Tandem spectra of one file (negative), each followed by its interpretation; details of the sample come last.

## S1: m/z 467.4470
59.0127|65 C2H3O2-,71.9290|3,87.0441|6 C4H7O2-,421.4415|9 C29H57O- (CH2O2 lost),423.4208|42 C28H55O2- (C2H4O lost)
437.4360|34 C29H57O2- (CH2O lost),445.0034|3,467.4466|100 precursor
Annotation?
The ion is C30H59O3-. Likely class: Fatty Acyls. It comes off at 19.5 min. Collision energy 30.

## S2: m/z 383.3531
59.0128|35 C2H3O2-,128.0088|11,172.9324|11,193.9504|10,223.9967|14
325.1840|16,337.3471|18 C23H45O- (CH2O2 lost),353.3417|16 C23H45O2- (CH2O lost),383.3527|100 precursor
Best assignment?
The ion is C24H47O3-. It comes off at 17.9 min. Collision energy 30.

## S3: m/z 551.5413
59.0127|100 C2H3O2-,87.0440|8,91.0210|6,264.9215|6,366.4167|5
483.4393|8,505.5321|6,507.5158|25,521.5306|46 C35H69O2- (CH2O lost),551.5407|78 precursor
What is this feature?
The ion is C36H71O3-. Likely class: Fatty Acyls. It comes off at 18.0 min. Collision energy 30.

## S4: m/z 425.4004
59.0127|77 C2H3O2-,89.1242|6,162.1848|7,187.8685|6,223.0896|6
379.3955|10,382.9071|6,395.3902|28,408.2040|6,425.4002|100 precursor
Annotation?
The ion is C27H53O3-. It comes off at 14.8 min. Collision energy 30.

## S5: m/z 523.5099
59.0128|89 C2H3O2-,61.9872|10,87.0441|11 C4H7O2-,127.1284|10,151.9284|9
256.3111|10,329.9756|10,479.4835|25 C32H63O2- (C2H4O lost),493.4984|44 C33H65O2- (CH2O lost),523.5094|100 precursor
Best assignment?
The ion is C34H67O3-. It comes off at 14.7 min. Collision energy 30.

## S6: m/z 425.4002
59.0128|83 C2H3O2-,64.9309|4,95.1279|5,104.8671|4,113.0076|4
366.9920|5,379.3951|15,395.3896|27 C26H51O2- (CH2O lost),425.4002|100 precursor
Best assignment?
The ion is C27H53O3-. Likely class: Fatty Acyls. It comes off at 18.1 min. Collision energy 30.

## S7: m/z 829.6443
122.1245|24,128.0092|56,168.0422|100 C4H11NO4P-,196.7815|23,397.3733|23
473.9515|25,641.9200|24,700.4198|46,769.6237|31 C44H86N2O6P- (C2H4O2 lost),814.7469|26
Best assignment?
Level 3: SM 40:2;O2 | C45H89N2O6P | [M+HCOO]-. Sum composition; the individual chains are not resolved. It comes off at 14.3 min. Collision energy 30.

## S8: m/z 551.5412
59.0128|69 C2H3O2-,87.9463|14,91.0211|16,162.1856|15,288.7860|16
367.3861|15,385.2138|17,507.5143|31 C34H67O2- (C2H4O lost),521.5294|46 C35H69O2- (CH2O lost),551.5428|100 precursor
What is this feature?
The ion is C36H71O3-. Likely class: Fatty Acyls. It comes off at 15.3 min. Collision energy 30.

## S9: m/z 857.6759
78.9579|36 O3P-,122.9842|3,155.1139|2,157.0559|2,161.9207|2
168.0423|100 C4H11NO4P-,249.1345|2,527.8910|2,797.6547|54 C46H90N2O6P- (C2H4O2 lost)
Identity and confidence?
SM 42:2;O2, C47H93N2O6P, [M+HCOO]-; sphingomyelin by its class-specific fragments. It comes off at 15.8 min. Collision energy 30.

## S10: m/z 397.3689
59.0128|100 C2H3O2-,135.0820|3,210.9034|11,210.9158|27,312.1723|5
339.2004|6,351.3643|10,359.0757|4,367.3593|4,397.3687|75 precursor
Best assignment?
The ion is C25H49O3-. Likely class: Fatty Acyls. It comes off at 23.5 min. Collision energy 30.

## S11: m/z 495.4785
59.0127|56 C2H3O2-,87.0440|5 C4H7O2-,113.0147|3,214.8183|4,449.4723|8 C31H61O- (CH2O2 lost)
451.4520|19 C30H59O2- (C2H4O lost),465.4673|41 C31H61O2- (CH2O lost),483.7426|4,495.4781|100 precursor
Which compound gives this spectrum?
The ion is C32H63O3-. It comes off at 17.7 min. Collision energy 30.

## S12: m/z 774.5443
117.9662|19,140.0108|20 C2H7NO4P-,156.9329|22,196.0378|22 C5H11NO5P-,206.2309|19
283.2435|100 C21H31-,294.8270|20,327.2328|70 C22H31O2-,464.3135|48 C23H47NO6P-,595.4821|21
Annotation?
The ion is C45H77NO7P-. It comes off at 13.6 min. Collision energy 30.

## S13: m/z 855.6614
78.9579|33 O3P-,122.9843|8 C2H4O4P-,163.0523|8 C6H12O3P-,168.0424|100 C4H11NO4P-,196.8169|8
401.1193|9,430.3159|7,483.2674|7,755.0499|9,795.6389|50 C46H88N2O6P- (C2H4O2 lost)
Identity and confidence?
[M+HCOO]- of SM 42:3;O2, C47H91N2O6P (rule-based lipid annotation). It comes off at 14.5 min. Collision energy 30.

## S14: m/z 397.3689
59.0127|100 C2H3O2-,326.7997|4,334.8321|4,339.1990|4,351.3628|7 C24H47O- (CH2O2 lost)
367.3582|5 C24H47O2- (CH2O lost),381.3309|4,397.3684|72 precursor
What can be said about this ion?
The ion is C25H49O3-. It comes off at 22.5 min. Collision energy 30.

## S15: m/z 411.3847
59.0128|32 C2H3O2-,108.9900|3,112.9842|3,207.9504|6,214.0623|4
228.0753|4,302.3640|3,365.3792|11 C25H49O- (CH2O2 lost),381.3741|27 C25H49O2- (CH2O lost),411.3844|100 precursor
Annotation?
The ion is C26H51O3-. Likely class: Fatty Acyls. It comes off at 21.6 min. Collision energy 30.

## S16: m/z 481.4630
59.0127|100 C2H3O2-,116.0299|3,258.9769|3,346.7879|3,409.3111|5
413.0199|3,435.6563|3,437.4367|4 C29H57O2- (C2H4O lost),451.4519|36 C30H59O2- (CH2O lost),481.4623|57 precursor
Best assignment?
The ion is C31H61O3-. Likely class: Fatty Acyls. It comes off at 13.6 min. Collision energy 30.

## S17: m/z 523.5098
59.0127|95 C2H3O2-,120.0899|9,168.1121|9,177.9540|9,392.7499|10
393.9096|9,430.4278|11,479.4830|22 C32H63O2- (C2H4O lost),493.5005|54,523.5097|100 precursor
Which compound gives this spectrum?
The ion is C34H67O3-. It comes off at 15.1 min. Collision energy 30.

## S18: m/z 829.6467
78.9579|32,86.8620|25,109.1025|23 C8H13-,112.0987|24,128.0092|67
162.0524|22,168.0424|100 C4H11NO4P-,237.7678|24,334.9513|24,769.6206|54 C44H86N2O6P- (C2H4O2 lost)
What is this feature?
Fragments are those of a sphingomyelin. Mass fits SM 40:2;O2, C45H89N2O6P, as [M+HCOO]-. It comes off at 14.9 min. Collision energy 30.

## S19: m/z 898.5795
103.8668|4,112.9846|100 C2H2NaO4-,177.8378|4,181.2292|4,339.7456|4
349.3474|4 C24H45O-,406.7152|4,492.5793|5,711.3055|4,764.1218|4
Identity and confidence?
The ion is C46H86NNaO12P-. This ion alone may not settle the call. It comes off at 13.3 min. Collision energy 30.

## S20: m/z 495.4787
59.0128|100 C2H3O2-,87.0440|10 C4H7O2-,109.9023|8,127.0803|9,151.8823|7
274.0627|8,449.4730|8 C31H61O- (CH2O2 lost),451.4530|41,465.4686|51,495.4785|90 precursor
What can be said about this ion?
The ion is C32H63O3-. It comes off at 13.6 min. Collision energy 30.

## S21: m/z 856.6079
168.0422|2,210.2377|7,210.2499|24,224.0688|2,228.7363|2
283.2642|38 C18H35O2-,305.2485|100 C20H33O2-,305.2690|4,391.0744|3,493.5062|2
What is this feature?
Likely formula C46H86NO8P ([M+HCOO]-, ion C47H87NO10P-). Likely class: Glycerophospholipids. It comes off at 13.9 min. Collision energy 30.

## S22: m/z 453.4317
59.0127|100 C2H3O2-,154.0035|4,212.7815|28,339.3326|4,381.3864|4
407.4258|12 C28H55O- (CH2O2 lost),408.3892|4,409.4060|5,423.4201|33 C28H55O2- (CH2O lost),453.4310|100 precursor
Identity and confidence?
The ion is C29H57O3-. It comes off at 16.4 min. Collision energy 30.

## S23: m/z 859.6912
78.9579|32,100.9325|72,115.9197|100,158.9746|71,168.0423|95 C4H11NO4P-
212.1627|68,348.0891|10,453.9007|9,668.8602|9,799.6697|61 C46H92N2O6P- (C2H4O2 lost)
Annotation?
sphingomyelin; SM 42:1;O2; C47H95N2O6P; [M+HCOO]-. It comes off at 17.5 min. Collision energy 30.

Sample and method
Mass spectrometer: Thermo Q Exactive HF-X Orbitrap
Method: reversed phase C30, polarity switching
Run type: pooled QC
This injection: material: Blood (plasma); sample source: Plasma VLDL Fraction; chromatography: Reversed phase; Thermo Accucore C30 (150 x 2.1 mm, 2.6 µm); sec fraction: QC Pool
Study: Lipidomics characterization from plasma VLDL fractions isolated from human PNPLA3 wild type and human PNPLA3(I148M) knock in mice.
